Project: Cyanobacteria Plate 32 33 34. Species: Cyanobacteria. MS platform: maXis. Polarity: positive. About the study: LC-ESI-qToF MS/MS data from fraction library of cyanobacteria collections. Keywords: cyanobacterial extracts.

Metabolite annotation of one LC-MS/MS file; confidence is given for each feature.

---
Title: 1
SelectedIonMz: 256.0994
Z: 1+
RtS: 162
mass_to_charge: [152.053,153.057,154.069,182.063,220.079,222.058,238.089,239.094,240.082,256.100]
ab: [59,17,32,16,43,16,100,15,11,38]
ann: [null,null,"C8H12NS+","C9H12NOS+ loss of C3H6O2","C12H14NOS+ loss of 2 H2O","C11H12NO2S+ loss of CH6O","C12H16NO2S+ loss of H2O",null,"C12H16O3S+•","precursor"]
The ion is C12H18NO3S+. (p = 0.99)

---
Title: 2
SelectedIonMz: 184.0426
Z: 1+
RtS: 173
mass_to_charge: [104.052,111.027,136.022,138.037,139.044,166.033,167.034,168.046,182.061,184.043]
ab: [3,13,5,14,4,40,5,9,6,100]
ann: [null,"C6H7S+ loss of C2H3NO2","C7H6NS+ loss of CH4O2","C7H8NS+ loss of CH2O2",null,"C8H8NOS+ loss of H2O",null,null,null,"precursor"]
Likely formula C8H9NO2S ([M+H]+, ion C8H10NO2S+). (p = 0.91)

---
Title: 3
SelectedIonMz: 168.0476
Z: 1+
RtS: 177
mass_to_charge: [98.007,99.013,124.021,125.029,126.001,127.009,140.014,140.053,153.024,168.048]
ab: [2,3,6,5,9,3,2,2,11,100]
ann: [null,null,"C6H6NS+ loss of C2H4O","C6H7NS+•","C5H4NOS+ loss of C3H6","C5H5NOS+•",null,null,"C7H7NOS+•","precursor"]
The ion is C8H10NOS+. Likely class: Azoles. (p = 1.00)

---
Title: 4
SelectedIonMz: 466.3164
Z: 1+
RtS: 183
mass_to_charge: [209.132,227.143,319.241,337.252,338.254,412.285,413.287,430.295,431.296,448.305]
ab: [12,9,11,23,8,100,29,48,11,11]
ann: ["C16H17+","C16H19O+","C24H31+","C24H33O+",null,"C26H38NO3+ loss of 3 H2O",null,"C26H40NO4+ loss of 2 H2O",null,"C26H42NO5+ loss of H2O"]
glycocholic acid, C26H43NO6, [M+H]+, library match (level 2). SMILES CC(CCC(O)=NCC(=O)O)C1CCC2C3C(O)CC4CC(O)CCC4(C)C3CC(O)C12C Isomers are not excluded. Belongs to Lipids and lipid-like molecules > Steroids and steroid derivatives.

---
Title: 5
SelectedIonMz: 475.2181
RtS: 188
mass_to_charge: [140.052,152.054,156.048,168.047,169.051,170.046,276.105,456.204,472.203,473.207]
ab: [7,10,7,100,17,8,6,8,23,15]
Unknown.

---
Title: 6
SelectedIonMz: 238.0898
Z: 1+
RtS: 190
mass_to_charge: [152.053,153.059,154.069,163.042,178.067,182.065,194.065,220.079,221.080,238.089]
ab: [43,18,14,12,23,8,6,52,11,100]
ann: [null,null,"C8H12NS+ loss of C4H4O2",null,null,null,null,"C12H14NOS+ loss of H2O",null,"precursor"]
The ion is C12H16NO2S+. (p = 1.00)

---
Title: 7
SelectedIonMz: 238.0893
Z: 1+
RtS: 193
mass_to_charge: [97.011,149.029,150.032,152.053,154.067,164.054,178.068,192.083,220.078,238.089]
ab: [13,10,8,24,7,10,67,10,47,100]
ann: ["C5H5S+","C8H7NS+•",null,null,null,null,null,"C11H14NS+ loss of CH2O2","C12H14NOS+ loss of H2O","precursor"]
The ion is C12H16NO2S+. (p = 1.00)

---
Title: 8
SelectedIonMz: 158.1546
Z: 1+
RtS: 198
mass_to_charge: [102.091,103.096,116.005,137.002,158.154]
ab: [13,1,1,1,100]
ann: ["C5H12NO+ loss of C4H8",null,null,null,"precursor"]
Likely formula C9H19NO ([M+H]+, ion C9H20NO+). (p = 0.99).
Chance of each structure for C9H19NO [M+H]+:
- N-(2-methylpropyl)pentanamide, CCCCC(=O)NCC(C)C, p=6%
- N,N-dibutylformamide, CCCCN(C=O)CCCC, p=3%
- 3-methyl-N-(2-methylpropyl)butanamide, CC(C)CNC(=O)CC(C)C, p=3%
- other, p=88%

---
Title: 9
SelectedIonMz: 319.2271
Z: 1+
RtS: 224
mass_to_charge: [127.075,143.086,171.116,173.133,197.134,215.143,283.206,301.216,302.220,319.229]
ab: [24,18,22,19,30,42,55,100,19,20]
ann: ["C7H11O2+","C11H11+","C13H15+","C13H17+",null,"C15H19O+","C20H27O+ loss of 2 H2O","C20H29O2+ loss of H2O",null,"precursor"]
The ion is C20H31O3+. (p = 1.00)

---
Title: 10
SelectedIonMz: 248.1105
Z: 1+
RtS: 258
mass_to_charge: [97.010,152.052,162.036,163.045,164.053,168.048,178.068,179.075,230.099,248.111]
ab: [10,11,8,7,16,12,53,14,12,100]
ann: ["C5H5S+",null,null,"C9H9NS+•","C9H10NS+ loss of C5H8O","C8H10NOS+ loss of C6H8",null,"C10H13NS+•","C14H16NS+ loss of H2O","precursor"]
Tentative composition C14H18NOS+. (p = 0.84)

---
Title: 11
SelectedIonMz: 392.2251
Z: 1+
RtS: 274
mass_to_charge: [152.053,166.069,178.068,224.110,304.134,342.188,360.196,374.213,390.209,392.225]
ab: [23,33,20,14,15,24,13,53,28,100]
ann: [null,null,null,"C12H18NOS+","C17H22NO2S+ loss of C5H12O","C21H28NOS+ loss of CH6O2",null,"C22H32NO2S+ loss of H2O",null,"precursor"]
The ion is C22H34NO3S+. (p = 0.93)

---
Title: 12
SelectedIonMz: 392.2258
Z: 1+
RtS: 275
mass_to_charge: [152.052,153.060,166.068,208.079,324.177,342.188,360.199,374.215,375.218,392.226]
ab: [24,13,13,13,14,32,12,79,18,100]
ann: [null,null,null,"C11H14NOS+","C21H26NS+ loss of CH8O3","C21H28NOS+ loss of CH6O2","C21H30NO2S+ loss of CH4O","C22H32NO2S+ loss of H2O",null,"precursor"]
The ion is C22H34NO3S+. (p = 0.93)

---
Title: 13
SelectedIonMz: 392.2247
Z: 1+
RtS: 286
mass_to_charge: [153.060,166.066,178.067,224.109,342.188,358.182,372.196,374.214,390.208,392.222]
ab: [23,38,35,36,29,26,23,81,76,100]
ann: [null,null,null,"C12H18NOS+","C21H28NOS+ loss of CH6O2","C21H28NO2S+ loss of CH6O",null,"C22H32NO2S+ loss of H2O",null,"precursor"]
The ion is C22H34NO3S+. (p = 0.93)

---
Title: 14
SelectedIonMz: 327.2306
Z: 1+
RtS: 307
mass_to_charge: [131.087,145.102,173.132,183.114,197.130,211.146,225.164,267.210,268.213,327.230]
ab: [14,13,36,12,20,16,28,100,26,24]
ann: [null,"C11H13+","C13H17+",null,null,null,"C17H21+","C20H27+ loss of C2H4O2",null,"precursor"]
The ion is C22H31O2+. (p = 1.00)

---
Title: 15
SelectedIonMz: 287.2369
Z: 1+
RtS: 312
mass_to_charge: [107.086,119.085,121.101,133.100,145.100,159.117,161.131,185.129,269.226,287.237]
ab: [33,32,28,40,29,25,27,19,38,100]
ann: ["C8H11+","C9H11+","C9H13+","C10H13+","C11H13+","C12H15+",null,null,"C20H29+ loss of H2O","precursor"]
The ion is C20H31O+. (p = 1.00)

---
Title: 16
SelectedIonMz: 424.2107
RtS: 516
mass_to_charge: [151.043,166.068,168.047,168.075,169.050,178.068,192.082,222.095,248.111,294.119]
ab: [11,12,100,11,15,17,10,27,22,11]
Not annotated.

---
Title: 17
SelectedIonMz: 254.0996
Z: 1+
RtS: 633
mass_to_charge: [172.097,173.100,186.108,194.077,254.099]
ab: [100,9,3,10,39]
ann: ["C8H14NO3+ loss of C2H3NaO2",null,null,null,"precursor"]
Likely formula C10H17NO5 ([M+Na]+, ion C10H17NNaO5+). Likely class: Carboxylic acids and derivatives. (p = 0.91).
Chance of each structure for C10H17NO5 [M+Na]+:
- 2-[acetyl(2-acetyloxyethyl)amino]ethyl acetate, CC(=O)OCCN(CCOC(C)=O)C(C)=O, p=42%
- (2-acetamido-3-acetyloxybutyl) acetate, CC(=O)NC(COC(C)=O)C(C)OC(C)=O, p=4%
- CC(=O)OCC(COC(C)=O)N(C)C(C)=O (in silico), p=3%
- other, p=51%

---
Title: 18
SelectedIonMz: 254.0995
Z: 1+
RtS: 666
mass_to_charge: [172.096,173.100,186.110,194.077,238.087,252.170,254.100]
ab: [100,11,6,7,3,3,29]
ann: ["C8H14NO3+ loss of C2H3NaO2",null,null,null,null,null,"precursor"]
Likely formula C10H17NO5 ([M+Na]+, ion C10H17NNaO5+). Likely class: Carboxylic acids and derivatives. (p = 0.91).
Chance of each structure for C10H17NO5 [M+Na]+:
- 2-[acetyl(2-acetyloxyethyl)amino]ethyl acetate, CC(=O)OCCN(CCOC(C)=O)C(C)=O, p=42%
- (2-acetamido-3-acetyloxybutyl) acetate, CC(=O)NC(COC(C)=O)C(C)OC(C)=O, p=4%
- CC(=O)OCC(COC(C)=O)N(C)C(C)=O (in silico), p=3%
- other, p=51%

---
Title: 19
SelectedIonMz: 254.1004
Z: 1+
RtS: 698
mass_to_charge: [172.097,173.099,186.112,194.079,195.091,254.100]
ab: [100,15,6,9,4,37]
ann: ["C8H14NO3+ loss of C2H3NaO2",null,"C9H16NO3+ loss of CHNaO2","C8H13NNaO3+ loss of C2H4O2",null,"precursor"]
Likely formula C10H17NO5 ([M+Na]+, ion C10H17NNaO5+). Likely class: Carboxylic acids and derivatives. (p = 0.91).
Chance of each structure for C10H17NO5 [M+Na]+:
- 2-[acetyl(2-acetyloxyethyl)amino]ethyl acetate, CC(=O)OCCN(CCOC(C)=O)C(C)=O, p=42%
- (2-acetamido-3-acetyloxybutyl) acetate, CC(=O)NC(COC(C)=O)C(C)OC(C)=O, p=4%
- CC(=O)OCC(COC(C)=O)N(C)C(C)=O (in silico), p=3%
- other, p=51%

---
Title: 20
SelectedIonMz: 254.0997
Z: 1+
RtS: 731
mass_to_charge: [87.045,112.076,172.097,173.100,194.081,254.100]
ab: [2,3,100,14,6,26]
ann: [null,null,"C8H14NO3+ loss of C2H3NaO2",null,"C10H12NO3+ loss of H5NaO2","precursor"]
Likely formula C10H17NO5 ([M+Na]+, ion C10H17NNaO5+). Likely class: Carboxylic acids and derivatives. (p = 0.91).
Chance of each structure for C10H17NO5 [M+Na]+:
- 2-[acetyl(2-acetyloxyethyl)amino]ethyl acetate, CC(=O)OCCN(CCOC(C)=O)C(C)=O, p=42%
- (2-acetamido-3-acetyloxybutyl) acetate, CC(=O)NC(COC(C)=O)C(C)OC(C)=O, p=4%
- CC(=O)OCC(COC(C)=O)N(C)C(C)=O (in silico), p=3%
- other, p=51%
